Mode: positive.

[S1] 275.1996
159.117 31 (C12H15+) / 173.132 21 (C13H17+) / 175.112 19 (C12H15O+) / 201.127 70 (C14H17O+ (loss of C4H10O)) / 215.143 30 (C15H19O+ (loss of C3H8O)) /
215.179 13 (C16H23+ (loss of C2H4O2)) / 229.159 13 (C16H21O+ (loss of C2H6O)) / 257.153 17 / 257.189 23 (C18H25O+ (loss of H2O)) / 275.200 100 (C18H27O2+ (precursor))
Assignment: Composition C18H27O2+; not identified further. It comes off at 1092 s.

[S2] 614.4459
57.034 11 (C3H5O+) / 59.049 100 (C3H7O+) / 97.065 7 (C6H9O+) / 99.080 4 (C6H11O+) / 115.075 45 (C6H11O2+) /
117.091 32 (C6H13O2+) / 175.133 5 (C9H19O3+)
Assignment: Ion C30H64NO11+, likely [M+NH4]+ of C30H60O11; structure open. Likely class: Organooxygen compounds. It comes off at 1094 s.
Structure candidates for C30H60O11 [M+NH4]+, most likely first: CC(O)COC(C)COC(C)COC(C)COC(C)COC(C)COC(C)COC(C)COC(C)COCC1CO1 (in silico): 0.16; CC(CO)OCC(C)OCC(C)OCC(C)OCC(C)OCC(C)OCC(C)OCC(C)OCC(C)OCC1CO1 (in silico): 0.06; not listed: 0.78

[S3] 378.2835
69.070 23 (C5H9+) / 83.085 24 (C6H11+) / 95.085 23 (C7H11+) / 103.039 20 (C4H7O3+) / 109.101 42 (C8H13+) /
119.070 18 (C5H11O3+) / 123.117 41 (C9H15+) / 125.132 19 (C9H17+) / 179.179 71 (C13H23+) / 197.190 100 (C13H25O+)
Assignment: Ion C19H40NO6+, likely [M+NH4]+ of C19H36O6; structure open. It comes off at 1096 s.

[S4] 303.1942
81.070 18 (C6H9+) / 83.085 19 (C6H11+) / 95.086 28 (C7H11+) / 107.049 33 (C7H7O+) / 109.101 31 (C8H13+) /
121.101 18 (C9H13+) / 257.189 37 (C18H25O+ (loss of CH2O2)) / 285.147 28 / 285.185 53 (C19H25O2+ (loss of H2O)) / 303.194 100 (C19H27O3+ (precursor))
Assignment: Composition C19H27O3+; not identified further. It comes off at 1098 s.

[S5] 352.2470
109.101 29 (C8H13+) / 135.117 11 (C10H15+) / 149.096 86 (C10H13O+) / 167.107 15 (C10H15O2+) / 175.111 15 (C12H15O+) /
189.127 18 (C13H17O+) / 253.195 11 (C19H25+ (loss of CH9NO4)) / 263.070 20 / 271.205 100 (C19H27O+ (loss of CH7NO3)) / 289.215 16 (C19H29O2+ (loss of CH5NO2))
Assignment: Ion C20H34NO4+, likely [M+NH4]+ of C20H30O4; structure open. Likely class: Prenol lipids. It comes off at 1099 s.

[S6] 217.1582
155.070 17 / 157.101 9 (C12H13+ (loss of C3H8O)) / 161.096 9 (C11H13O+ (loss of C4H8)) / 171.117 11 (C13H15+ (loss of C2H6O)) / 173.081 12 /
173.132 12 (C13H17+ (loss of C2H4O)) / 189.163 8 (C14H21+ (loss of CO)) / 199.112 19 / 199.148 20 (C15H19+ (loss of H2O)) / 217.158 100 (C15H21O+ (precursor))
Assignment: Composition C15H21O+; not identified further. It comes off at 1099 s.

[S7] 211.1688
81.070 22 (C6H9+) / 95.085 49 (C7H11+) / 109.101 40 (C8H13+) / 135.117 20 (C10H15+ (loss of C3H8O2)) / 137.132 27 (C10H17+ (loss of C3H6O2)) /
151.148 100 (C11H19+ (loss of C2H4O2)) / 165.164 34 (C12H21+ (loss of CH2O2)) / 175.148 43 (C13H19+ (loss of 2 H2O)) / 193.159 44 (C13H21O+ (loss of H2O)) / 211.169 43 (C13H23O2+ (precursor))
Assignment: Composition C13H23O2+; not identified further. It comes off at 1099 s.

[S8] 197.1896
57.070 46 (C4H9+) / 69.070 68 (C5H9+) / 83.085 69 (C6H11+) / 95.085 45 (C7H11+) / 97.101 55 (C7H13+) /
105.033 33 / 109.101 50 (C8H13+ (loss of C5H12O)) / 123.117 39 (C9H15+ (loss of C4H10O)) / 137.132 30 (C10H17+ (loss of C3H8O)) / 197.190 100 (C13H25O+ (precursor))
Assignment: Composition C13H25O+; not identified further. Co-elutes with S3, which gives this ion as a fragment: possibly formed in the source. It comes off at 1100 s.

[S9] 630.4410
59.049 79 (C3H7O+) / 103.075 17 (C5H11O2+) / 117.091 16 (C6H13O2+) / 131.070 100 (C6H11O3+) / 175.133 4 (C9H19O3+)
Assignment: Ion C30H64NO12+, likely [M+NH4]+ of C30H60O12; structure open. It comes off at 1100 s.
Structure candidates for C30H60O12 [M+NH4]+, most likely first: CC(O)COC(C)COC(C)COC(C)COC(C)COC(C)COC(C)COC(C)COC(C)COC(C)C(=O)O (in silico): 0.11; CC(O)COC(C)COC(C)COC(C)COC(C)COC(C)COC(C)COC(C)COC(C)COCCC(=O)O: 0.04; not listed: 0.85

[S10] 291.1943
95.085 17 (C7H11+) / 191.143 19 (C13H19O+) / 231.174 17 (C16H23O+ (loss of C2H4O2)) / 245.132 17 / 245.189 25 (C17H25O+ (loss of CH2O2)) /
259.169 16 (C17H23O2+ (loss of CH4O)) / 273.128 18 / 273.148 17 / 273.184 45 (C18H25O2+ (loss of H2O)) / 291.194 100 (C18H27O3+ (precursor))
Assignment: Composition C18H27O3+; not identified further. It comes off at 1102 s.

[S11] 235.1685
95.085 13 (C7H11+) / 119.085 13 (C9H11+) / 121.028 19 (C7H5O2+) / 133.101 12 (C10H13+) / 140.991 39 /
161.132 21 (C12H17+ (loss of C3H6O2)) / 175.148 48 (C13H19+ (loss of C2H4O2)) / 189.164 53 (C14H21+ (loss of CH2O2)) / 217.158 33 (C15H21O+ (loss of H2O)) / 235.169 100 (C15H23O2+ (precursor))
Assignment: Ion C15H23O2+, likely [M+H]+ of C15H22O2; structure open. It comes off at 1103 s.
Structure candidates for C15H22O2 [M+H]+, most likely first: Valerenic acid, CC(=CC1CCC(C)C2CCC(C)=C12)C(=O)O: 0.23; CC1(C)CCC=C2C1CCC1(C)OC(=O)CC21: 0.03; not listed: 0.74

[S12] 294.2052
57.070 23 (C4H9+) / 161.096 26 (C11H13O+) / 165.054 8 (C9H9O3+) / 175.112 8 (C12H15O+) / 203.106 46 /
221.117 100 (C13H17O3+ (loss of C4H11N)) / 276.194 5 / 294.205 9 (C17H28NO3+ (precursor))
Assignment: Composition C17H28NO3+; not identified further. Likely class: Benzene and substituted derivatives. It comes off at 1103 s.

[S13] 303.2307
95.085 13 (C7H11+) / 109.101 14 (C8H13+) / 133.101 11 (C10H13+) / 147.117 13 (C11H15+) / 219.174 100 (C15H23O+ (loss of C5H8O)) /
243.174 11 (C17H23O+ (loss of C3H8O)) / 261.184 15 (C17H25O2+ (loss of C3H6)) / 285.184 17 / 285.221 24 (C20H29O+ (loss of H2O)) / 303.231 81 (C20H31O2+ (precursor))
Assignment: Composition C20H31O2+; not identified further. It comes off at 1106 s.

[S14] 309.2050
57.070 11 (C4H9+) / 85.028 100 (C4H5O2+) / 115.039 99 (C5H7O3+) / 175.112 21 (C12H15O+) / 193.122 18 (C12H17O2+) /
203.106 14 / 221.117 100 (C13H17O3+ (loss of C5H12O)) / 253.143 24 (C14H21O4+ (loss of C4H8)) / 291.138 17 / 309.203 33 (C18H29O4+ (precursor))
Assignment: Composition C18H29O4+; not identified further. It comes off at 1106 s.

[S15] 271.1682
95.085 7 (C7H11+) / 109.101 8 (C8H13+) / 197.132 7 (C15H17+ (loss of C3H6O2)) / 205.195 11 / 211.148 16 (C16H19+ (loss of C2H4O2)) /
215.106 7 (C14H15O2+ (loss of C4H8)) / 225.163 17 (C17H21+ (loss of CH2O2)) / 243.174 33 (C17H23O+ (loss of CO)) / 253.158 16 (C18H21O+ (loss of H2O)) / 271.169 100 (C18H23O2+ (precursor))
Assignment: Composition C18H23O2+; not identified further. It comes off at 1107 s.

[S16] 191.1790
83.085 14 (C6H11+) / 95.085 16 (C7H11+ (loss of C7H12)) / 107.085 24 (C8H11+ (loss of C6H12)) / 109.101 11 (C8H13+ (loss of C6H10)) / 121.101 37 (C9H13+ (loss of C5H10)) /
135.117 100 (C10H15+ (loss of C4H8)) / 145.101 12 / 149.132 19 (C11H17+ (loss of C3H6)) / 173.132 15 / 191.179 92 (C14H23+ (precursor))
Assignment: Composition C14H23+; not identified further. It comes off at 1107 s.

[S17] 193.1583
95.085 10 (C7H11+ (loss of C6H10O)) / 109.101 11 (C8H13+ (loss of C5H8O)) / 119.085 10 (C9H11+ (loss of C4H10O)) / 123.117 8 (C9H15+ (loss of C4H6O)) / 133.101 17 (C10H13+ (loss of C3H8O)) /
135.117 14 (C10H15+ (loss of C3H6O)) / 147.117 15 (C11H15+ (loss of C2H6O)) / 149.132 8 (C11H17+ (loss of C2H4O)) / 175.148 32 (C13H19+ (loss of H2O)) / 193.159 100 (C13H21O+ (precursor))
Assignment: Composition C13H21O+; not identified further. It comes off at 1110 s.

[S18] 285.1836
197.132 11 (C15H17+ (loss of C4H8O2)) / 211.148 8 (C16H19+ (loss of C3H6O2)) / 225.127 10 (C16H17O+ (loss of C3H8O)) / 225.164 14 (C17H21+ (loss of C2H4O2)) / 239.143 11 (C17H19O+ (loss of C2H6O)) /
239.179 20 (C18H23+ (loss of CH2O2)) / 253.121 8 / 267.138 12 / 267.174 17 (C19H23O+ (loss of H2O)) / 285.184 100 (C19H25O2+ (precursor))
Assignment: Composition C19H25O2+; not identified further. Co-elutes with S13, which gives this ion as a fragment: possibly formed in the source. It comes off at 1110 s.

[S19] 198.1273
91.054 4 (C7H7+) / 117.070 4 (C9H9+ (loss of C5H7N)) / 129.070 48 (C10H9+ (loss of C4H7N)) / 143.085 10 (C11H11+ (loss of C3H5N)) / 156.081 6 (C11H10N+ (loss of C3H6)) /
171.117 30 (C13H15+ (loss of HCN)) / 198.127 100 (C14H16N+ (precursor))
Assignment: Composition C14H16N+; not identified further. It comes off at 1111 s.

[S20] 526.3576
57.034 9 (C3H5O+) / 59.049 36 (C3H7O+) / 83.086 7 (C6H11+) / 97.101 24 (C7H13+) / 117.054 34 (C5H9O3+) /
117.091 10 (C6H13O2+) / 125.096 69 (C8H13O+) / 129.091 7 (C7H13O2+) / 143.107 100 (C8H15O2+) / 183.138 7 (C11H19O2+)
Assignment: Ion C25H52NO10+, likely [M+NH4]+ of C25H48O10; structure open. Likely class: Carboxylic acids and derivatives. It comes off at 1111 s.

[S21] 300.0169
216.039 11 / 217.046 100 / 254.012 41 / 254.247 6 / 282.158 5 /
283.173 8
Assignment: No annotation. It comes off at 1116 s.

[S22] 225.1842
95.085 54 (C7H11+) / 109.101 55 (C8H13+) / 123.117 36 (C9H15+) / 165.164 100 (C12H21+ (loss of C2H4O2)) / 168.981 39 /
169.101 42 / 183.117 53 / 189.163 45 (C14H21+ (loss of 2 H2O)) / 207.174 48 (C14H23O+ (loss of H2O)) / 225.184 55 (C14H25O2+ (precursor))
Assignment: Composition C14H25O2+; not identified further. It comes off at 1117 s.

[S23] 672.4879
57.034 11 (C3H5O+) / 59.049 100 (C3H7O+) / 97.065 7 (C6H9O+) / 99.080 5 (C6H11O+) / 115.075 39 (C6H11O2+) /
117.091 28 (C6H13O2+) / 131.070 5 (C6H11O3+) / 175.133 5 (C9H19O3+)
Assignment: Ion C33H70NO12+, likely [M+NH4]+ of C33H66O12; structure open. Likely class: Organooxygen compounds. It comes off at 1117 s.
Structure candidates for C33H66O12 [M+NH4]+, most likely first: CC(O)COC(C)COC(C)COC(C)COC(C)COC(C)COC(C)COC(C)COC(C)COC(C)COCC1CO1 (in silico): 0.08; CC(CO)OCC(C)OCC(C)OCC(C)OCC(C)OCC(C)OCC(C)OCC(C)OCC(C)OCC(C)OCC1CO1 (in silico): 0.03; not listed: 0.89

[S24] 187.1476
95.085 2 (C7H11+ (loss of C7H8)) / 105.070 2 (C8H9+ (loss of C6H10)) / 117.070 3 (C9H9+ (loss of C5H10)) / 119.085 3 (C9H11+ (loss of C5H8)) / 131.085 13 (C10H11+ (loss of C4H8)) /
145.064 2 / 145.101 23 (C11H13+ (loss of C3H6)) / 159.080 5 / 159.117 11 (C12H15+ (loss of C2H4)) / 187.148 100 (C14H19+ (precursor))
Assignment: Composition C14H19+; not identified further. It comes off at 1119 s.

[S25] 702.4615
59.049 82 (C3H7O+) / 87.044 37 (C4H7O2+) / 103.075 17 (C5H11O2+) / 115.075 5 (C6H11O2+) / 117.091 14 (C6H13O2+) /
131.070 100 (C6H11O3+)
Assignment: Ion C33H68NO14+, likely [M+NH4]+ of C33H64O14; structure open. Likely class: Carboxylic acids and derivatives. It comes off at 1120 s.

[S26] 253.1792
95.086 33 (C7H11+) / 105.070 36 (C8H9+) / 109.101 27 (C8H13+) / 119.085 100 (C9H11+) / 123.117 25 (C9H15+) /
147.117 40 (C11H15+) / 203.179 72 / 235.133 35 / 235.148 28 / 235.169 39 (C15H23O2+ (loss of H2O))
Assignment: Ion C15H25O3+, likely [M+H]+ of C15H24O3; structure open. It comes off at 1120 s.

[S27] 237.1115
57.070 34 (C4H9+) / 111.044 23 (C6H7O2+) / 153.054 44 (C8H9O3+ (loss of C5H8O)) / 177.164 35 / 181.049 83 (C9H9O4+ (loss of C4H8)) /
191.106 25 (C12H15O2+ (loss of CH2O2)) / 191.179 22 / 209.117 100 (C12H17O3+ (loss of CO)) / 219.174 21 / 237.112 69 (C13H17O4+ (precursor))
Assignment: Composition C13H17O4+; not identified further. It comes off at 1123 s.

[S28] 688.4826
57.034 4 (C3H5O+) / 59.049 95 (C3H7O+) / 103.075 19 (C5H11O2+) / 117.091 16 (C6H13O2+) / 131.070 100 (C6H11O3+)
Assignment: Ion C33H70NO13+, likely [M+NH4]+ of C33H66O13; structure open. Likely class: Organooxygen compounds. It comes off at 1124 s.
Structure candidates for C33H66O13 [M+NH4]+, most likely first: CC(O)COC(C)COC(C)COC(C)COC(C)COC(C)COC(C)COC(C)COC(C)COC(C)COC(C)C(=O)O (in silico): 0.10; CC(O)COC(C)COC(C)COC(C)COC(C)COC(C)COC(C)COC(C)COC(C)COC(C)COCCC(=O)O: 0.08; not listed: 0.82

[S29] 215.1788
69.070 5 (C5H9+) / 95.085 66 (C7H11+) / 133.101 51 (C10H13+ (loss of C6H10)) / 145.101 12 (C11H13+ (loss of C5H10)) / 147.117 10 (C11H15+ (loss of C5H8)) /
159.117 51 (C12H15+ (loss of C4H8)) / 173.132 22 (C13H17+ (loss of C3H6)) / 187.148 12 (C14H19+ (loss of C2H4)) / 197.132 5 / 215.179 100 (C16H23+ (precursor))
Assignment: Composition C16H23+; not identified further. It comes off at 1124 s.

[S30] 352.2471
109.101 14 (C8H13+) / 125.096 13 (C8H13O+) / 149.096 15 (C10H13O+) / 163.112 24 (C11H15O+) / 253.194 31 (C19H25+ (loss of CH9NO4)) /
255.210 14 (C19H27+ (loss of CH7NO4)) / 271.205 100 (C19H27O+ (loss of CH7NO3)) / 289.215 17 (C19H29O2+ (loss of CH5NO2)) / 299.200 26 (C20H27O2+ (loss of 2 H2O + NH3)) / 317.210 18 (C20H29O3+ (loss of H2O + NH3))
Assignment: Ion C20H34NO4+, likely [M+NH4]+ of C20H30O4; structure open. It comes off at 1128 s.

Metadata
Mass spectrometer: Q Exactive HF
This injection: method: LC-HRMS Q Exactive HF, positive mode; setting: river, Luxembourg monitoring; material: river surface water; extract: solid-phase extraction (HLB disk), acetonitrile/water 10:90
Dataset: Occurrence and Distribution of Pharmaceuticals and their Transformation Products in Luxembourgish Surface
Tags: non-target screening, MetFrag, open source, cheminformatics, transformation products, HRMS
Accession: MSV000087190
